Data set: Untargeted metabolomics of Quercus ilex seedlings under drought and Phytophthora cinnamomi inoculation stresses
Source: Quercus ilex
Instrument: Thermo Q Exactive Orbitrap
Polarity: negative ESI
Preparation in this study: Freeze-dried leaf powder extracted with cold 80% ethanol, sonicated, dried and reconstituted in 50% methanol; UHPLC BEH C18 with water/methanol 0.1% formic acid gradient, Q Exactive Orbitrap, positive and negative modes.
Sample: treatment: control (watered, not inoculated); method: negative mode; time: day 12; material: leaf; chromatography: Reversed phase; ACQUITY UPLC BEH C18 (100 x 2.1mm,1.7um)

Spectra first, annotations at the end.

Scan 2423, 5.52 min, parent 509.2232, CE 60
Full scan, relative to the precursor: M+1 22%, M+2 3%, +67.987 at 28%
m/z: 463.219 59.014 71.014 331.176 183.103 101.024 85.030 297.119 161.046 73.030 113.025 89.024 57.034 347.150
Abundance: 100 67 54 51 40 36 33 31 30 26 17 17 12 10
annotation: [C21H35O11- (loss of CH2O2)] [C2H3O2-] [C3H3O2-] [C16H27O7-] [C10H15O3-] [C4H5O3-] [C4H5O2-] [C11H21O9-] [C6H9O5-] [C3H5O2-] [C5H5O3-] [C3H5O3-] [C3H5O-] [C19H23O6-]
Scan 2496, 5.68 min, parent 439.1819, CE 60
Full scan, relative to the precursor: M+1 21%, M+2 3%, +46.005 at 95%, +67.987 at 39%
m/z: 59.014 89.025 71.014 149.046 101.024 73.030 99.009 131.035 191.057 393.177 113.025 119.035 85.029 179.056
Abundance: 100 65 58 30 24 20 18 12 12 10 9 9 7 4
annotation: [C2H3O2-] [C3H5O3-] [C3H3O2-] [C5H9O5-] [C4H5O3-] [C3H5O2-] [C4H3O3-] [C5H7O4-] [C7H11O6-] [C17H29O10- (loss of CH2O2)] [C5H5O3-] [C4H7O4-] [C4H5O2-] [C6H11O6-]
Scan 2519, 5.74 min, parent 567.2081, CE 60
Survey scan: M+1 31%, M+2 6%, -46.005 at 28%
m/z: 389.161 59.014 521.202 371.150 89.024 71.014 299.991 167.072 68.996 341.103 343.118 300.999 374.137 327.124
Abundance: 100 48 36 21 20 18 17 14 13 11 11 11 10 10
annotation: [C21H25O7-] [C2H3O2-] [C26H33O11- (loss of CH2O2)] [C21H23O6-] [C3H5O3-] [C3H3O2-] - [C9H11O3-] - [C19H17O6-] [C19H19O6-] - [C20H22O7-•] [C19H19O5-]
Scan 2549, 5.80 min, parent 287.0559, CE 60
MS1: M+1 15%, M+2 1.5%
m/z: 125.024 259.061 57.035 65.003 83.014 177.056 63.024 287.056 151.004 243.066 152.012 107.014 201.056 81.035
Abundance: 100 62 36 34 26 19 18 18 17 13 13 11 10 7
annotation: [C6H5O3-] [C14H11O5- (loss of CO)] [C3H5O-] [C4HO-] [C4H3O2-] - [C5H3-] [C15H11O6- (precursor)] - [C14H11O4- (loss of CO2)] [C7H4O4-•] - [C12H9O3- (loss of C3H2O3)] [C5H5O-]
Scan 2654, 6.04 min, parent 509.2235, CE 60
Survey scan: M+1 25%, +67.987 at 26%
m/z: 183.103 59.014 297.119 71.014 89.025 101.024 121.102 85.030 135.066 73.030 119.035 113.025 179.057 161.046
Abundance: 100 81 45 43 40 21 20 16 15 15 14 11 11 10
annotation: [C10H15O3-] [C2H3O2-] [C11H21O9-] [C3H3O2-] [C3H5O3-] [C4H5O3-] [C9H13-] [C4H5O2-] [C5H11O4-] [C3H5O2-] [C4H7O4-] [C5H5O3-] [C6H11O6-] [C6H9O5-]
Scan 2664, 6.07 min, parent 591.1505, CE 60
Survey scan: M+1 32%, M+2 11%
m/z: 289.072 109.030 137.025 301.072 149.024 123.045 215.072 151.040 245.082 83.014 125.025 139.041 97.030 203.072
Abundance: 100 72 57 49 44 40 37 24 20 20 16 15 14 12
annotation: [C15H13O6-] [C6H5O2-] [C7H5O3-] [C16H13O6-] [C8H5O3-] [C7H7O2-] [C13H11O3-] [C8H7O3-] [C14H13O4-] [C4H3O2-] [C6H5O3-] [C7H7O3-] [C5H5O2-] [C12H11O3-]
Scan 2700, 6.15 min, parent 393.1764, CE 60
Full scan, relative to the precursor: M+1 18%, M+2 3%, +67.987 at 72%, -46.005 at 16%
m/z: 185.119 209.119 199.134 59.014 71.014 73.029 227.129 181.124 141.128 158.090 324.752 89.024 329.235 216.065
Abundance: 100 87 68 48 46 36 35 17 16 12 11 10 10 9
annotation: [C10H17O3-] [C12H17O3-] [C11H19O3-] [C2H3O2-] [C3H3O2-] [C3H5O2-] [C12H19O4-] [C11H17O2-] [C9H17O-] - - [C3H5O3-] - -
Scan 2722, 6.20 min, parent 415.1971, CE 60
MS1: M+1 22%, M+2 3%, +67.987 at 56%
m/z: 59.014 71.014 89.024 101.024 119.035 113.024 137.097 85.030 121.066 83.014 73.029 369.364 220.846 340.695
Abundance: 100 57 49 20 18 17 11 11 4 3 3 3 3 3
annotation: [C2H3O2-] [C3H3O2-] [C3H5O3-] [C4H5O3-] [C4H7O4-] [C5H5O3-] [C9H13O-] [C4H5O2-] [C8H9O-] - - - - -
Scan 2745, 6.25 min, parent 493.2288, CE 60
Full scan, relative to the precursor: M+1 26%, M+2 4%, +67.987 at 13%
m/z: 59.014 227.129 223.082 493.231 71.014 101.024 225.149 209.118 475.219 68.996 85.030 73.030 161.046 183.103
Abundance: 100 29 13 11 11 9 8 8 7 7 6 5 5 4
annotation: [C2H3O2-] [C12H19O4-] [C8H15O7-] [C22H37O12- (precursor)] [C3H3O2-] [C4H5O3-] [C13H21O3-] [C12H17O3-] [C22H35O11- (loss of H2O)] - [C4H5O2-] [C3H5O2-] [C6H9O5-] -
Scan 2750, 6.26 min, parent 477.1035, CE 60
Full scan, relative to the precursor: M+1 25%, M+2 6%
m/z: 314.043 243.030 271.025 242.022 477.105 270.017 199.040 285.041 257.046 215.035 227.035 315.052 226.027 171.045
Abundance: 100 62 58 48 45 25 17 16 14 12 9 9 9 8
annotation: [C16H10O7-•] [C13H7O5-] - - [C22H21O12- (precursor)] - [C12H7O3-] [C15H9O6-] [C14H9O5-] [C12H7O4-] [C13H7O4-] - - [C11H7O2-]
Scan 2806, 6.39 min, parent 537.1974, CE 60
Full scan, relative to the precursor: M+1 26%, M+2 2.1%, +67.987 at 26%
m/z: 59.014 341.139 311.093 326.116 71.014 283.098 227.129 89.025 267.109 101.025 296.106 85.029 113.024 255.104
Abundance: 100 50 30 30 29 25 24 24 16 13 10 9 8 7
annotation: [C2H3O2-] [C20H21O5-] [C18H15O5-] [C19H18O5-•] [C3H3O2-] [C17H15O4-] [C12H19O4-] [C3H5O3-] [C10H19O8-] [C4H5O3-] [C18H16O4-•] [C4H5O2-] [C5H5O3-] -
Scan 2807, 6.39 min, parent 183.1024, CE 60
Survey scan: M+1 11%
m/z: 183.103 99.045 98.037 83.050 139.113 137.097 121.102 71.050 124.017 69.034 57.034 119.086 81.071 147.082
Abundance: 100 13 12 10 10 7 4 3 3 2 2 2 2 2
annotation: [C10H15O3- (precursor)] [C5H7O2- (loss of C5H8O)] - [C5H7O-] [C9H15O- (loss of CO2)] [C9H13O- (loss of CH2O2)] [C9H13- (loss of CH2O3)] [C4H7O-] - [C4H5O-] [C3H5O-] [C9H11- (loss of CH2O2 + H2O)] [C6H9-] [C10H11O- (loss of 2 H2O)]
Scan 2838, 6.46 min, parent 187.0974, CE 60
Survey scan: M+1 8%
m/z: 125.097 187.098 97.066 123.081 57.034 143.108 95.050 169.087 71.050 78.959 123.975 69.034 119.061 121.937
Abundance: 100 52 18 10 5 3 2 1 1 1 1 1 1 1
annotation: [C8H13O- (loss of CH2O3)] [C9H15O4- (precursor)] [C6H9O- (loss of C3H6O3)] [C8H11O- (loss of CH2O2 + H2O)] [C3H5O-] [C8H15O2- (loss of CO2)] [C6H7O- (loss of C3H8O3)] [C9H13O3- (loss of H2O)] - - - [C4H5O-] - -
Scan 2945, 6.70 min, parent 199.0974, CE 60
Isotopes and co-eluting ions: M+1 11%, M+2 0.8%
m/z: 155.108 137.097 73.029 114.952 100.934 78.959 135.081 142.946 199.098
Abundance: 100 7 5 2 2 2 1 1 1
annotation: [C9H15O2- (loss of CO2)] [C9H13O- (loss of CH2O3)] [C3H5O2-] - - - - - [C10H15O4- (precursor)]
Scan 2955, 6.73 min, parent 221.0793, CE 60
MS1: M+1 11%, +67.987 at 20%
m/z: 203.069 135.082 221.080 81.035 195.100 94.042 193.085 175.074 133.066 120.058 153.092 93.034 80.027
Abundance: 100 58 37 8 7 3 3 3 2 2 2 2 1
annotation: [C10H12NaO3- (loss of H2O)] [C9H11O- (loss of CH3NaO3)] [C10H14NaO4- (precursor)] [C5H5O-] - - - - - - - - -
Scan 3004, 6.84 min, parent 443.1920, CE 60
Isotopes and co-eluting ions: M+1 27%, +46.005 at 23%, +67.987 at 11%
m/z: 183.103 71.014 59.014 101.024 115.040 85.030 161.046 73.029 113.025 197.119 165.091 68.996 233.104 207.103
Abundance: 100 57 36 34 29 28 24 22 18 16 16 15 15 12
annotation: [C10H15O3-] [C3H3O2-] [C2H3O2-] [C4H5O3-] [C5H7O3-] [C4H5O2-] [C6H9O5-] [C3H5O2-] [C5H5O3-] [C11H17O3-] [C10H13O2-] - [C10H17O6-] [C12H15O3-]
Scan 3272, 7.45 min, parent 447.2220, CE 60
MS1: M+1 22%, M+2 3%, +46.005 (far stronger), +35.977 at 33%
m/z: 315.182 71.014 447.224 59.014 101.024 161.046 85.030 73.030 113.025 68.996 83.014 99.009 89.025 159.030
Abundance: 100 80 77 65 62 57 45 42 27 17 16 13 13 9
annotation: [C16H27O6-] [C3H3O2-] [C21H35O10- (precursor)] [C2H3O2-] [C4H5O3-] [C6H9O5-] [C4H5O2-] [C3H5O2-] [C5H5O3-] - [C4H3O2-] [C4H3O3-] [C3H5O3-] [C6H7O5-]
Scan 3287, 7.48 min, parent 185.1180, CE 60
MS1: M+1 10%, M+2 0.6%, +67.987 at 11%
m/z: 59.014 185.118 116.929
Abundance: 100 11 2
annotation: [C2H3O2-] [C10H17O3- (precursor)] -
Scan 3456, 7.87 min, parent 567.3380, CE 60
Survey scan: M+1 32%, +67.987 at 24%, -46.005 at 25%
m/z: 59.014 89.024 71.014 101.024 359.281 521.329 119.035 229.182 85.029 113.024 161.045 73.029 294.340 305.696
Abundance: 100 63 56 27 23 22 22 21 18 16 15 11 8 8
annotation: [C2H3O2-] [C3H5O3-] [C3H3O2-] [C4H5O3-] [C20H39O5-] - [C4H7O4-] [C13H25O3-] [C4H5O2-] [C5H5O3-] [C6H9O5-] [C3H5O2-] - -
Scan 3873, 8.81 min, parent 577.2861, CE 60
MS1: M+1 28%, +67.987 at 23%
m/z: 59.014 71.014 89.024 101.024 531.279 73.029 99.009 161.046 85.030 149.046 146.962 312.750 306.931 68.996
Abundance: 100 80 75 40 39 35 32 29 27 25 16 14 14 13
annotation: [C2H3O2-] [C3H3O2-] [C3H5O3-] [C4H5O3-] - [C3H5O2-] [C4H3O3-] [C6H9O5-] [C4H5O2-] [C5H9O5-] - - - -

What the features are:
2423 (509.2232): The ion is C22H37O13-. Class: Prenol lipids.
2496 (439.1819): The ion is C18H31O12-.
2519 (567.2081): The ion is C27H35O13-.
2549 (287.0559): [M-H]- of Dihydrokaempferol (C15H12O6); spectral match. O=C1c2c(O)cc(O)cc2OC(c2ccc(O)cc2)C1O. Compound class: Flavonoids.
2654 (509.2235): The ion is C22H37O13-.
2664 (591.1505): The ion is C31H27O12-. Class: Flavonoids.
2700 (393.1764): Best ion formula, uncertain: C17H29O10-.
2722 (415.1971): Ion C20H31O9-, likely [M-H]- of C20H32O9; structure open.
2745 (493.2288): The ion is C22H37O12-.
2750 (477.1035): [M-H]-, C22H22O12, COc1cc(-c2oc3cc(O)cc(O)c3c(=O)c2OC2OC(CO)C(O)C(O)C2O)ccc1O, Isorhamnetin-3-O-glucoside [level 2] Regioisomers cannot be ruled out by MS2.
2806 (537.1974): The ion is C26H33O12-.
2807 (183.1024): The ion is C10H15O3-.
2838 (187.0974): Azelaic acid, C9H16O4, [M-H]-, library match (level 2). SMILES O=C(O)CCCCCCCC(=O)O. Class: Fatty Acyls.
2945 (199.0974): Ion C10H15O4-, likely [M-H]- of C10H16O4; structure open.
Candidates for C10H16O4 [M-H]-, with the chance of each: 0.19 2,7-dimethyloct-4-enedioic acid, CC(CC=CCC(C)C(=O)O)C(=O)O | 0.06 2,6R-Dimethyl-2E-octen-1,8-dioic acid, CC(=CCCC(C)CC(=O)O)C(=O)O | 0.03 2,4,6-trimethylhept-2-enedioic acid, CC(=CC(C)CC(C)C(=O)O)C(=O)O | 0.72 other
2955 (221.0793): Ion C10H14NaO4-, likely [M+Na-2H]- of C10H16O4; structure open. Another ion of the same compound would help confirm this.
3004 (443.1920): The ion is C21H31O10-.
3272 (447.2220): The ion is C21H35O10-. Class: Prenol lipids.
3287 (185.1180): The ion is C10H17O3-.
3456 (567.3380): The ion is C27H51O12-.
3873 (577.2861): The ion is C27H45O13-.
